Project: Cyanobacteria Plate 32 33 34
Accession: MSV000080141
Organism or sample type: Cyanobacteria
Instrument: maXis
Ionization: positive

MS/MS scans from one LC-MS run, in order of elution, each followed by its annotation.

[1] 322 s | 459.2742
picco 135.081 int. 23; picco 173.096 int. 33 [C12H13O+]; picco 191.107 int. 100 [C12H15O2+]; picco 192.111 int. 14; picco 253.146 int. 5; picco 309.206 int. 5 [C18H29O4+]; picco 323.163 int. 7; picco 457.277 int. 8
ID: Likely formula C27H38O6 ([M+H]+, ion C27H39O6+). Class: Benzene and substituted derivatives. (p = 0.98).
Chance of each structure for C27H38O6 [M+H]+: 0.63 CCCCOCCOCC(O)COc1ccc(C(C)(C)c2ccc(OCC3CO3)cc2)cc1; 0.37 something else

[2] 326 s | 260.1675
picco 115.018 int. 6; picco 116.053 int. 11 [C5H10NS+]; picco 128.105 int. 2; picco 128.144 int. 18 [C8H18N+]; picco 129.148 int. 3; picco 130.159 int. 7 [C8H20N+]; picco 142.123 int. 8 [C8H16NO+]; picco 158.105 int. 4; picco 161.089 int. 3; picco 172.115 int. 40 [C9H18NS+ (loss of C4H8O2)]; picco 173.115 int. 6; picco 184.169 int. 7 [C11H22NO+ (loss of C2H4OS)]; picco 200.149 int. 6; picco 204.105 int. 4 [C9H18NO2S+ (loss of C4H8)]; picco 218.157 int. 8 [C11H24NOS+ (loss of C2H2O)]; picco 226.177 int. 7; picco 227.182 int. 4; picco 242.157 int. 32 [C13H24NOS+ (loss of H2O)]; picco 243.161 int. 10; picco 244.148 int. 3; picco 260.168 int. 100 [C13H26NO2S+ precursor]
ID: Likely formula C13H25NO2S ([M+H]+, ion C13H26NO2S+). (p = 0.97)

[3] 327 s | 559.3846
picco 103.052 int. 5; picco 121.064 int. 21 [C8H9O+]; picco 122.068 int. 6; picco 133.086 int. 48 [C6H13O3+]; picco 135.080 int. 11; picco 147.081 int. 14 [C10H11O+]; picco 149.095 int. 4 [C10H13O+]; picco 163.111 int. 6 [C11H15O+]; picco 165.090 int. 18 [C10H13O2+]; picco 175.096 int. 5 [C8H15O4+]; picco 177.113 int. 41 [C8H17O4+]; picco 209.117 int. 10 [C12H17O3+]; picco 221.138 int. 13 [C10H21O5+]; picco 222.141 int. 5; picco 233.189 int. 31 [C16H25O+]; picco 234.194 int. 7; picco 253.143 int. 8 [C14H21O4+]; picco 255.159 int. 5 [C14H23O4+]; picco 259.206 int. 6 [C18H27O+]; picco 265.163 int. 9 [C12H25O6+]; picco 277.215 int. 43 [C18H29O2+]; picco 278.219 int. 11; picco 279.160 int. 5 [C16H23O4+]; picco 303.230 int. 5 [C20H31O2+]; picco 321.244 int. 25 [C20H33O3+]; picco 322.245 int. 8; picco 353.213 int. 5; picco 359.207 int. 5 [C18H31O7+]; picco 365.265 int. 7; picco 447.258 int. 36 [C22H39O9+]; picco 448.259 int. 16; picco 449.264 int. 4; picco 471.331 int. 5 [C26H47O7+ (loss of C4H8O2)]; picco 515.356 int. 5 [C28H51O8+ (loss of C2H4O)]; picco 516.369 int. 7; picco 559.383 int. 100 [C30H55O9+ precursor]
ID: Likely formula C30H54O9 ([M+H]+, ion C30H55O9+). (p = 0.97).
Chance of each structure for C30H54O9 [M+H]+: 0.46 Anapoe-X-114, CC(C)(C)CC(C)(C)c1ccc(OCCOCCOCCOCCOCCOCCOCCOCCO)cc1; 0.54 something else

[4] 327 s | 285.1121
picco 119.048 int. 5 [C8H7O+]; picco 147.045 int. 28 [C9H7O2+]; picco 148.046 int. 6; picco 149.060 int. 100 [C9H9O2+]; picco 150.062 int. 9; picco 165.054 int. 23 [C9H9O3+]; picco 166.056 int. 6; picco 285.113 int. 75 [C17H17O4+ precursor]
ID: Likely formula C17H16O4 ([M+H]+, ion C17H17O4+). (p = 0.90)

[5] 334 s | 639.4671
picco 99.079 int. 7; picco 115.076 int. 6 [C6H11O2+]; picco 117.090 int. 11 [C6H13O2+]; picco 157.122 int. 100 [C9H17O2+]; picco 158.126 int. 15; picco 173.097 int. 5 [C12H13O+]; picco 175.132 int. 9 [C9H19O3+]; picco 215.163 int. 58 [C12H23O3+]; picco 215.204 int. 4; picco 216.163 int. 6; picco 217.171 int. 7; picco 233.172 int. 14; picco 273.206 int. 6 [C15H29O4+]; picco 274.207 int. 4; picco 291.206 int. 4; picco 331.251 int. 9; picco 358.225 int. 8; picco 361.233 int. 7; picco 414.712 int. 8; picco 431.678 int. 7; picco 475.246 int. 5; picco 493.258 int. 6; picco 639.462 int. 6 [C33H67O11+ precursor]
ID: Ion formula C33H67O11+; adduct and structure open. This ion alone may not settle the call. (p = 0.91)
